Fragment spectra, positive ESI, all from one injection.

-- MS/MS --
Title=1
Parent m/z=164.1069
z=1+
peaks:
(120.0814 1000) (C8H10N+ (C2H4O lost))
(103.0549 663) (C8H7+ (C2H7NO lost))
(91.0552 188) (C7H7+ (C3H7NO lost))
(147.0809 142) (C10H11O+ (NH3 lost))
(93.0704 114) (C7H9+ (C3H5NO lost))
(107.0511 102)
(121.0853 102)
(84.9596 69)
(104.0599 69)
(77.0415 49)
Call: Likely formula C10H13NO ([M+H]+, ion C10H14NO+). Confidence 0.85. Elutes at 0.5 min.

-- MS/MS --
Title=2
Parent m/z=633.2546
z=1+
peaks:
(301.1200 1000) (C16H17N2O4+)
(289.1561 698) (C16H21N2O3+)
(434.2107 402)
(589.2653 335) (C32H37N4O7+ (CO2 lost))
(435.2158 320)
(302.1202 249)
(148.0752 233) (C9H10NO+)
(154.0501 194) (C7H8NO3+)
(615.2448 161) (C33H35N4O8+ (H2O lost))
(460.1857 149)
Call: Likely formula C33H36N4O9 ([M+H]+, ion C33H37N4O9+). Class: Tetrapyrroles and derivatives. Confidence 0.92. Elutes at 4.4 min.

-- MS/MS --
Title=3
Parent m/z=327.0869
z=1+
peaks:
(263.0703 1000) (C17H11O3+ (CH2O2 + H2O lost))
(281.0811 213) (C17H13O4+ (CH2O2 lost))
(235.0758 183) (C16H11O2+ (C2H4O4 lost))
(264.0749 182)
(253.0868 150) (C16H13O3+ (C2H2O3 lost))
(291.0652 86) (C18H11O4+ (2 H2O lost))
(211.0759 84) (C14H11O2+)
(219.0812 75) (C16H11O+)
(279.0653 68) (C17H11O4+ (CH4O2 lost))
(207.0789 67)
Call: Likely formula C18H14O6 ([M+H]+, ion C18H15O6+). Confidence 0.85. Elutes at 3.0 min.

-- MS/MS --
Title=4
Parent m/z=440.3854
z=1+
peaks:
(440.3853 1000) (C25H50N3O3+ precursor)
(310.2750 232) (C19H36NO2+)
(185.1656 168) (C10H21N2O+)
(114.0922 129) (C6H12NO+)
(193.1959 88) (C14H25+)
(109.1009 51) (C8H13+)
(126.1279 49) (C8H16N+)
(311.2786 44)
(381.3488 44) (C23H45N2O2+ (C2H5NO lost))
(72.0817 43) (C4H10N+)
Call: Best ion formula, uncertain: C25H50N3O3+. Confidence 0.54. Elutes at 4.6 min.

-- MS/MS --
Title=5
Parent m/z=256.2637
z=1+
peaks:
(256.2637 1000) (C16H34NO+ precursor)
(88.0769 240) (C4H10NO+)
(102.0911 195) (C5H12NO+)
(137.0940 70)
(107.0877 66)
(149.0956 54)
(172.1700 54) (C10H22NO+ (C6H12 lost))
(153.0223 52)
Call: Likely formula C16H33NO ([M+H]+, ion C16H34NO+). Confidence 0.92. Elutes at 7.7 min.

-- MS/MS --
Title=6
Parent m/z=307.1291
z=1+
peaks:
(307.1273 1000) (C15H19N2O5+ precursor)
(289.1209 756) (C15H17N2O4+ (H2O lost))
(265.1191 455) (C13H17N2O4+ (C2H2O lost))
(178.0862 392) (C10H12NO2+)
(247.1072 281) (C13H15N2O3+ (C2H4O2 lost))
(229.0968 270) (C13H13N2O2+ (C2H6O3 lost))
(219.1127 216) (C12H15N2O2+ (C3H4O3 lost))
(244.0991 208) (C14H14NO3+ (CH5NO2 lost))
(202.0843 177)
(188.0716 172) (C11H10NO2+)
Call: Ion formula C15H19N2O5+; adduct and structure open. Confidence 0.98. Elutes at 3.1 min.

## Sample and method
Organism or sample type: Rhinoceros unicornis
Acquired on: maXis
Preparation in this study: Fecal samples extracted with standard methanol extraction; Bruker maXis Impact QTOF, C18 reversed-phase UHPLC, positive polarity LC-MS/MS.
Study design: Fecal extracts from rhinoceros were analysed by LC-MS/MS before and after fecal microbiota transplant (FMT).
Extract: methanol
Method: maXis C18 UHPLC positive
Material: feces
Project: SD Zoo - Rhino FMT - Maxis
Accession: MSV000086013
